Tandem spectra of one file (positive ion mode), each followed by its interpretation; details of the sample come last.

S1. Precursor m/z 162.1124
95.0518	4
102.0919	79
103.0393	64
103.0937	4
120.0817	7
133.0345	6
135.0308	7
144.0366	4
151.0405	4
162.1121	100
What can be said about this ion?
Composition C7H16NO3+; not identified further. Likely class: Organonitrogen compounds. Estimated probability 1.00. It comes off at 15 s.
Assigned peaks: 162.1121 C7H16NO3+ (precursor); 103.0393 C4H7O3+ (C3H9N lost); 102.0919 C5H12NO+ (C2H4O2 lost)

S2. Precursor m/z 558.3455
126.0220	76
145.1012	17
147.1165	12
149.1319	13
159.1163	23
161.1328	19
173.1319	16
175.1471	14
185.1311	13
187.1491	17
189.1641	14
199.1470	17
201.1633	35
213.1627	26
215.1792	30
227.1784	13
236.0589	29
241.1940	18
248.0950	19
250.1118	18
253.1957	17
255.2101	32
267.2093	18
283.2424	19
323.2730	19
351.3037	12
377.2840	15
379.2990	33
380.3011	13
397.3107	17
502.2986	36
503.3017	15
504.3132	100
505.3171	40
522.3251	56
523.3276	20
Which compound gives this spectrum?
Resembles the [M+H-H2O]+ spectrum of a known compound (CC(CCC(O)C(C)C(=O)NCCS(=O)(=O)O)C1CCC2C3C(O)CC4CC(O)CCC4(C)C3CC(O)C12C, m/z 556.3303); the precursor differs by +H2. Ion formula C29H52NO7S+. The scaffold is a hypothesis. It comes off at 282 s.
Assigned peaks: 522.3251 C29H48NO5S+ (2 H2O lost); 504.3132 C29H46NO4S+ (3 H2O lost); 397.3107 C27H41O2+; 379.2990 C27H39O+; 377.2840 C27H37O+; 351.3037 C26H39+; 283.2424 C21H31+; 255.2101 C19H27+; 253.1957 C19H25+; 248.0950 C10H18NO4S+; 241.1940 C18H25+; 236.0589 C8H14NO5S+; 227.1784 C17H23+; 215.1792 C16H23+; 213.1627 C16H21+; 201.1633 C15H21+; 199.1470 C15H19+; 189.1641 C14H21+; 175.1471 C13H19+; 173.1319 C13H17+; 161.1328 C12H17+; 159.1163 C12H15+; 149.1319 C11H17+; 147.1165 C11H15+; 145.1012 C11H13+; 126.0220 C2H8NO3S+

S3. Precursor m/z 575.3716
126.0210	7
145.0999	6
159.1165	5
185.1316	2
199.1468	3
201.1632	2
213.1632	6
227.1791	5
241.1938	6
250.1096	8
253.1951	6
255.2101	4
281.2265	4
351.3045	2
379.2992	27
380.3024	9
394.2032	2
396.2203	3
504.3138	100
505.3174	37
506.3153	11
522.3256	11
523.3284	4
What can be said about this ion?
C29H55N2O7S+; most likely C29H51NO7S as [M+NH4]+. No structure assigned. Likely class: Steroids and steroid derivatives. Estimated probability 0.98. It comes off at 284 s.
Candidates for C29H51NO7S [M+NH4]+, with the chance of each: CC(CCCC(C)C1CCC2C3C(O)CC4CC(O)CCC4(C)C3CC(O)C12C)C(=O)NCCS(=O)(=O)O (0.47); something else (0.53)
Assigned peaks: 522.3256 C29H48NO5S+ (2 H2O + NH3 lost); 504.3138 C29H46NO4S+ (H9NO3 lost); 281.2265 C21H29+; 255.2101 C19H27+; 253.1951 C19H25+; 241.1938 C18H25+; 227.1791 C17H23+; 213.1632 C16H21+; 159.1165 C12H15+

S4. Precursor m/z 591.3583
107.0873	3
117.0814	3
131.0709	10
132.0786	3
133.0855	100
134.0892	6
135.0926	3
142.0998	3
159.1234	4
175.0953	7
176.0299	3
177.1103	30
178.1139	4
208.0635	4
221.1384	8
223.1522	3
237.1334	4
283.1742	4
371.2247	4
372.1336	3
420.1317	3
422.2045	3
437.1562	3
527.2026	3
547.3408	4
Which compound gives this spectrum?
Composition C26H55O14+; not identified further. This ion alone may not settle the call. Estimated probability 0.98. It comes off at 195 s.
Assigned peaks: 221.1384 C10H21O5+; 175.0953 C8H15O4+; 133.0855 C6H13O3+; 131.0709 C6H11O3+

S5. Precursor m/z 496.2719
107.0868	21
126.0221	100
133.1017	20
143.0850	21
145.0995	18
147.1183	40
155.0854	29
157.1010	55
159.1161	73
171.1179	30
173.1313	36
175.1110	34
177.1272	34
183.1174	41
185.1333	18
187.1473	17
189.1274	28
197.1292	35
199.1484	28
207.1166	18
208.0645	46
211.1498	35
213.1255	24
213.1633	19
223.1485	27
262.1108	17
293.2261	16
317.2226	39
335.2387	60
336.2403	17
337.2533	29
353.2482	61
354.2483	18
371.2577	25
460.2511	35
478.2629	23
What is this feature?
Composition C26H42NO6S+; not identified further. Likely class: Steroids and steroid derivatives. Estimated probability 0.97. It comes off at 234 s.
Assigned peaks: 478.2629 C26H40NO5S+ (H2O lost); 460.2511 C26H38NO4S+ (2 H2O lost); 371.2577 C24H35O3+; 293.2261 C22H29+; 262.1108 C11H20NO4S+; 223.1485 C17H19+; 213.1633 C16H21+; 207.1166 C16H15+; 199.1484 C15H19+; 189.1274 C13H17O+; 187.1473 C14H19+; 183.1174 C14H15+; 177.1272 C12H17O+; 175.1110 C12H15O+; 173.1313 C13H17+; 159.1161 C12H15+; 157.1010 C12H13+; 155.0854 C12H11+; 143.0850 C11H11+; 133.1017 C10H13+; 126.0221 C2H8NO3S+

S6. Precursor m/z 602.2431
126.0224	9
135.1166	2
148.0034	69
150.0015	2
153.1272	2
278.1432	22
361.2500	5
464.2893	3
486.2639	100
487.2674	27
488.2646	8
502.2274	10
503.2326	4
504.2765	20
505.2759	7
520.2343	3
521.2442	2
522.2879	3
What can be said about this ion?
taurodeoxycholic acid 3-sulfate, CC(CCC(=O)NCCS(=O)(=O)O)C1CCC2C3CCC4CC(OS(=O)(=O)O)CCC4(C)C3CC(O)C12C or a close isomer (C26H45NO9S2, [M+Na]+). Likely class: Steroids and steroid derivatives. Estimated probability 0.97. It comes off at 240 s.
Candidates for C26H45NO9S2 [M+Na]+, with the chance of each: taurodeoxycholic acid 3-sulfate, CC(CCC(=O)NCCS(=O)(=O)O)C1CCC2C3CCC4CC(OS(=O)(=O)O)CCC4(C)C3CC(O)C12C (0.35); Taurochenodeoxycholic acid 3-sulfate, CC(CCC(=O)NCCS(=O)(=O)O)C1CCC2C3C(O)CC4CC(OS(=O)(=O)O)CCC4(C)C3CCC12C (0.08); Taurochenodeoxycholic acid 7-sulfate, CC(CCC(=O)NCCS(=O)(=O)O)C1CCC2C3C(OS(=O)(=O)O)CC4CC(O)CCC4(C)C3CCC12C (0.05); something else (0.52)
Assigned peaks: 505.2759 C26H42NaO8+ (H3NOS2 lost); 488.2646 C22H43NNaO7S+; 486.2639 C25H42O7S+•; 126.0224 C2H8NO3S+

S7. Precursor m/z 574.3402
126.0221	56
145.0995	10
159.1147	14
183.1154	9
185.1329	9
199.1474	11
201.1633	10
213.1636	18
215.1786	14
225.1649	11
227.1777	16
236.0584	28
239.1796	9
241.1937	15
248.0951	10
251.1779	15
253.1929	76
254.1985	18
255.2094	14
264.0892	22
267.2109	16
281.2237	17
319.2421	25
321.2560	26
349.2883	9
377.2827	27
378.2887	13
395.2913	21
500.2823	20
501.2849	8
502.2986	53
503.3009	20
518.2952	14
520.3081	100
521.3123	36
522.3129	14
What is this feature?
Level 2: C29H51NO8S | [M+H]+ | CC(CCC(O)C(C)C(=O)NCCS(=O)(=O)O)C1CCC2C3C(O)CC4CC(O)CCC4(C)C3CC(O)C12C. It comes off at 263 s.
Assigned peaks: 520.3081 C29H46NO5S+ (3 H2O lost); 502.2986 C29H44NO4S+ (H8O4 lost); 377.2827 C27H37O+; 349.2883 C26H37+; 267.2109 C20H27+; 264.0892 C10H18NO5S+; 255.2094 C19H27+; 248.0951 C10H18NO4S+; 241.1937 C18H25+; 239.1796 C18H23+; 236.0584 C8H14NO5S+; 215.1786 C16H23+; 213.1636 C16H21+; 201.1633 C15H21+; 199.1474 C15H19+; 185.1329 C14H17+; 126.0221 C2H8NO3S+

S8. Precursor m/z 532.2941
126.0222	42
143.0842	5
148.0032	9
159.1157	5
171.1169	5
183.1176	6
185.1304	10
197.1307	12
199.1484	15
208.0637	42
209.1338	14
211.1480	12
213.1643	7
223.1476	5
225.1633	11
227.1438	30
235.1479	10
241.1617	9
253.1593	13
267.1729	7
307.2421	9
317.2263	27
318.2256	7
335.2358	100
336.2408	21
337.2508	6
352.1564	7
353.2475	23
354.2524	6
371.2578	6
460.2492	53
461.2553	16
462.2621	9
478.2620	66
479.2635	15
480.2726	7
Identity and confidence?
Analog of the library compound (CC(CCC(=O)NCCS(=O)(=O)O)C1CCC2C3C(O)CC4CC(=O)CCC4(C)C3CC(O)C12C); mass difference +18.0106, +H2O. Ion formula C26H46NO8S+. Reads as water added: a hydrated form, or a less dehydrated ion of the same compound. The formula is firmer than the structure. It comes off at 234 s.
Assigned peaks: 478.2620 C26H40NO5S+ (3 H2O lost); 460.2492 C23H40O7S+•; 371.2578 C24H35O3+; 353.2475 C24H33O2+; 335.2358 C24H31O+; 317.2263 C24H29+; 253.1593 C18H21O+; 241.1617 C14H25OS+; 235.1479 C18H19+; 225.1633 C17H21+; 223.1476 C17H19+; 211.1480 C16H19+; 208.0637 C7H14NO4S+; 199.1484 C15H19+; 171.1169 C13H15+; 159.1157 C12H15+; 126.0222 C2H8NO3S+

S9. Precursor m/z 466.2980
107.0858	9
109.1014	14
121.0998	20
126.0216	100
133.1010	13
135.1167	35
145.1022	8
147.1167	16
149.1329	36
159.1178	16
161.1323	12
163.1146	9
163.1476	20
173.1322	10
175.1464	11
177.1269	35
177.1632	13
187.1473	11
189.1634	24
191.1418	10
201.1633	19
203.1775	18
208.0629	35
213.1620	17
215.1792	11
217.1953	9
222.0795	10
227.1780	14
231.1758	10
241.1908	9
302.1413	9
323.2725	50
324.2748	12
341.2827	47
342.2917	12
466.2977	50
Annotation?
Neutral formula C26H45NO5S ([M+H-H2O]+); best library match Taurolithocholic acid, SMILES CC(CCC(=O)NCCS(=O)(=O)O)C1CCC2C3CCC4CC(O)CCC4(C)C3CCC12C. Compound class: Steroids and steroid derivatives. It comes off at 259 s.
Assigned peaks: 466.2977 C26H44NO4S+ (precursor); 341.2827 C24H37O+; 323.2725 C24H35+; 302.1413 C14H24NO4S+; 222.0795 C8H16NO4S+; 217.1953 C16H25+; 215.1792 C16H23+; 208.0629 C7H14NO4S+; 201.1633 C15H21+; 191.1418 C13H19O+; 189.1634 C14H21+; 187.1473 C14H19+; 177.1632 C13H21+; 177.1269 C12H17O+; 173.1322 C13H17+; 163.1476 C12H19+; 163.1146 C8H19OS+; 161.1323 C12H17+; 149.1329 C11H17+; 147.1167 C11H15+; 135.1167 C10H15+; 133.1010 C10H13+; 126.0216 C2H8NO3S+; 109.1014 C8H13+; 107.0858 C8H11+

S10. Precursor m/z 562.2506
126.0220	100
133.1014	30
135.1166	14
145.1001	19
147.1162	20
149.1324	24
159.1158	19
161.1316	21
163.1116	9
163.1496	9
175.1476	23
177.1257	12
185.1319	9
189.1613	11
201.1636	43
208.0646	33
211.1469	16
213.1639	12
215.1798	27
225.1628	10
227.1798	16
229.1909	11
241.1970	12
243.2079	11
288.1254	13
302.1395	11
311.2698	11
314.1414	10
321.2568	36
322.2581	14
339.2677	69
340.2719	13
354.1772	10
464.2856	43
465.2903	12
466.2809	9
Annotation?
Composition C26H44NO8S2+; not identified further. Likely class: Steroids and steroid derivatives. Estimated probability 1.00. It comes off at 243 s.
Assigned peaks: 354.1772 C15H32NO4S2+; 339.2677 C24H35O+; 321.2568 C24H33+; 314.1414 C15H24NO4S+; 288.1254 C13H22NO4S+; 227.1798 C17H23+; 225.1628 C17H21+; 215.1798 C16H23+; 213.1639 C16H21+; 211.1469 C16H19+; 201.1636 C15H21+; 185.1319 C14H17+; 175.1476 C13H19+; 163.1116 C11H15O+; 161.1316 C12H17+; 159.1158 C12H15+; 149.1324 C11H17+; 147.1162 C11H15+; 145.1001 C11H13+; 135.1166 C10H15+; 133.1014 C10H13+; 126.0220 C2H8NO3S+

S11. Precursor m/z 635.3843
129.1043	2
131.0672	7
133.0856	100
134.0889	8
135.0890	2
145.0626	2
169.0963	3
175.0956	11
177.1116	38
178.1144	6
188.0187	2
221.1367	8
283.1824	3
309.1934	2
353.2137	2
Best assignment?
Composition C28H59O15+; not identified further. This ion alone may not settle the call. Estimated probability 0.96. It comes off at 199 s.
Assigned peaks: 177.1116 C8H17O4+; 175.0956 C8H15O4+; 133.0856 C6H13O3+

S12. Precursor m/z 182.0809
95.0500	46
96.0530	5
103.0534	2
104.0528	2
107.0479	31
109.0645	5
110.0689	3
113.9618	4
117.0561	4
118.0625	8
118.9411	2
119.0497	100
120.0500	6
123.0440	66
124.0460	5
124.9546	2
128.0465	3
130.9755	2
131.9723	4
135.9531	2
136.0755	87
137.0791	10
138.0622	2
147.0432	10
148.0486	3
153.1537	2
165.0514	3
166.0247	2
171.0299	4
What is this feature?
[M+H]+ of C9H11NO3: Tyrosine, NC(Cc1ccc(O)cc1)C(=O)O. Likely class: Carboxylic acids and derivatives. Estimated probability 0.96. It comes off at 22 s.
Candidates for C9H11NO3 [M+H]+, with the chance of each: Tyrosine, NC(Cc1ccc(O)cc1)C(=O)O (0.96); something else (0.04)
Assigned peaks: 147.0432 C9H7O2+ (H2O + NH3 lost); 136.0755 C8H10NO+ tyrosine immonium; 123.0440 C7H7O2+ (C2H5NO lost); 119.0497 C8H7O+ (CH5NO2 lost); 109.0645 C7H9O+ (C2H3NO2 lost)

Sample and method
Organism listed for the study: Chordata
Acquired on: maXis
Sample: animal group: birds; extract: methanol (100%); method: C18 reverse phase, ESI positive, maXis Impact HD; health: no disease reported; material: feces (bile acid extract)
Project: TEST Bile Acids
